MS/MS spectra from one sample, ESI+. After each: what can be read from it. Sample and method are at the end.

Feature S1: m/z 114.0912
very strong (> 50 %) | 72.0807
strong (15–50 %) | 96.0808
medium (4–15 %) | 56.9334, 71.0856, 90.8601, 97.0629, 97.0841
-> The ion is C6H12NO+. Estimated probability 1.00. RT = 59.8 min.
Peak formulas, by exact mass: 71.0856 C5H11+ loss of HNCO; 72.0807 C4H10N+ loss of C2H2O; 96.0808 C6H10N+ loss of H2O

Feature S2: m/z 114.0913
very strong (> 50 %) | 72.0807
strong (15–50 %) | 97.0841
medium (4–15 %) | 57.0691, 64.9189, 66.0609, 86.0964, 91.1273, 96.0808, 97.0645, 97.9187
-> C6H12NO+; most likely C6H11NO as [M+H]+. No structure assigned. Estimated probability 0.95. RT = 60.4 min.
Peak formulas, by exact mass: 57.0691 C4H9+ loss of C2H3NO; 72.0807 C4H10N+ loss of C2H2O; 86.0964 C5H12N+ loss of CO; 96.0808 C6H10N+ loss of H2O; 97.0645 C6H9O+ loss of NH3

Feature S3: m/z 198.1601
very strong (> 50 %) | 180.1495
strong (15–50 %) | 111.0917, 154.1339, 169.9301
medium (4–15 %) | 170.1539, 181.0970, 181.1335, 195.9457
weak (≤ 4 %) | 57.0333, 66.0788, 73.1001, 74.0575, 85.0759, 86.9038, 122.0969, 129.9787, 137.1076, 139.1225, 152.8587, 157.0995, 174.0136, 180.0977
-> The ion is C10H20N3O+. Estimated probability 0.97. RT = 60.6 min.
Peak formulas, by exact mass: 111.0917 C6H11N2+ loss of C4H9NO; 154.1339 C8H16N3+ loss of C2H4O; 180.1495 C10H18N3+ loss of H2O; 181.1335 C10H17N2O+ loss of NH3

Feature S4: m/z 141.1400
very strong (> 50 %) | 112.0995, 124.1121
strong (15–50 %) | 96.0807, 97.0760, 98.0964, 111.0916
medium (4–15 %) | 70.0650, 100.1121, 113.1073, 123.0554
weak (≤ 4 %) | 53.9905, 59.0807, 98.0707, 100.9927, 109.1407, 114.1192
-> C8H17N2+; most likely C8H16N2 as [M+H]+. No structure assigned. Estimated probability 0.91. RT = 60.6 min.
Peak formulas, by exact mass: 70.0650 C4H8N+ loss of C4H9N; 96.0807 C6H10N+ loss of C2H7N; 97.0760 C5H9N2+ loss of C3H8; 98.0964 C6H12N+ loss of C2H5N; 100.1121 C6H14N+ loss of C2H3N; 111.0916 C6H11N2+ loss of C2H6; 113.1073 C6H13N2+ loss of C2H4; 124.1121 C8H14N+ loss of NH3

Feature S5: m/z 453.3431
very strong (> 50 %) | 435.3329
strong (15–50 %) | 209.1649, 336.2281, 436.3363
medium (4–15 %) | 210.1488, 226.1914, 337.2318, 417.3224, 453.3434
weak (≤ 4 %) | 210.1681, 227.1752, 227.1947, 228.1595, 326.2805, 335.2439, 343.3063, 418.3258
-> The ion is C24H45N4O4+. Estimated probability 1.00. RT = 61.0 min.
Peak formulas, by exact mass: 209.1649 C12H21N2O+; 210.1488 C12H20NO2+; 226.1914 C12H24N3O+; 336.2281 C18H30N3O3+ loss of C6H15NO; 417.3224 C24H41N4O2+ loss of 2 H2O; 435.3329 C24H43N4O3+ loss of H2O; 453.3434 C24H45N4O4+ precursor

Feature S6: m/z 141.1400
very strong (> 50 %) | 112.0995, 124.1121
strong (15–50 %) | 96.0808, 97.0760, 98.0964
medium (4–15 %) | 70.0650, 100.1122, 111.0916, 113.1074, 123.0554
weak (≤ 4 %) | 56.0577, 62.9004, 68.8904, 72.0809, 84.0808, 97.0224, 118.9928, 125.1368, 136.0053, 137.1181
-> C8H17N2+; most likely C8H16N2 as [M+H]+. No structure assigned. Estimated probability 0.91. RT = 61.2 min.
Peak formulas, by exact mass: 70.0650 C4H8N+ loss of C4H9N; 96.0808 C6H10N+ loss of C2H7N; 97.0760 C5H9N2+ loss of C3H8; 98.0964 C6H12N+ loss of C2H5N; 100.1122 C6H14N+ loss of C2H3N; 111.0916 C6H11N2+ loss of C2H6; 113.1074 C6H13N2+ loss of C2H4; 124.1121 C8H14N+ loss of NH3

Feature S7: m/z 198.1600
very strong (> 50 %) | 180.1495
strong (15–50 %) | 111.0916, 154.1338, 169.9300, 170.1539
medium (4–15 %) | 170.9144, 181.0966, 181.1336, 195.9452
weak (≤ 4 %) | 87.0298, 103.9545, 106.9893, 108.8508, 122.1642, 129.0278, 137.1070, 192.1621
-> The ion is C10H20N3O+. Estimated probability 0.97. RT = 61.4 min.
Peak formulas, by exact mass: 111.0916 C6H11N2+ loss of C4H9NO; 154.1338 C8H16N3+ loss of C2H4O; 180.1495 C10H18N3+ loss of H2O; 181.1336 C10H17N2O+ loss of NH3

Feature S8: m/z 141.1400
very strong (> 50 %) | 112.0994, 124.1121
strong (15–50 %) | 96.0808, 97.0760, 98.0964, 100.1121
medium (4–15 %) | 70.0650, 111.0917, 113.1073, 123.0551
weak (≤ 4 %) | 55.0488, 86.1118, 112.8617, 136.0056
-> C8H17N2+; most likely C8H16N2 as [M+H]+. No structure assigned. Estimated probability 0.91. RT = 61.8 min.
Peak formulas, by exact mass: 70.0650 C4H8N+ loss of C4H9N; 96.0808 C6H10N+ loss of C2H7N; 97.0760 C5H9N2+ loss of C3H8; 98.0964 C6H12N+ loss of C2H5N; 100.1121 C6H14N+ loss of C2H3N; 111.0917 C6H11N2+ loss of C2H6; 113.1073 C6H13N2+ loss of C2H4; 124.1121 C8H14N+ loss of NH3

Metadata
Source given for the study: environmental samples
MS platform: LTQ Orbitrap Velos Pro
Study design: Stream water from hydraulic-fracturing-impacted and unimpacted streams was amended with the biocide DBNPA and incubated in microcosms. The study looks for DBNPA degradation products and brominated by-products over time in biotic and abiotic microcosms.
Run details: material: stream water; microcosm type: abiotic; time: day 21; setting: Laurel stream; treatment: DBNPA biocide; health: hydraulic fracturing impacted
Project: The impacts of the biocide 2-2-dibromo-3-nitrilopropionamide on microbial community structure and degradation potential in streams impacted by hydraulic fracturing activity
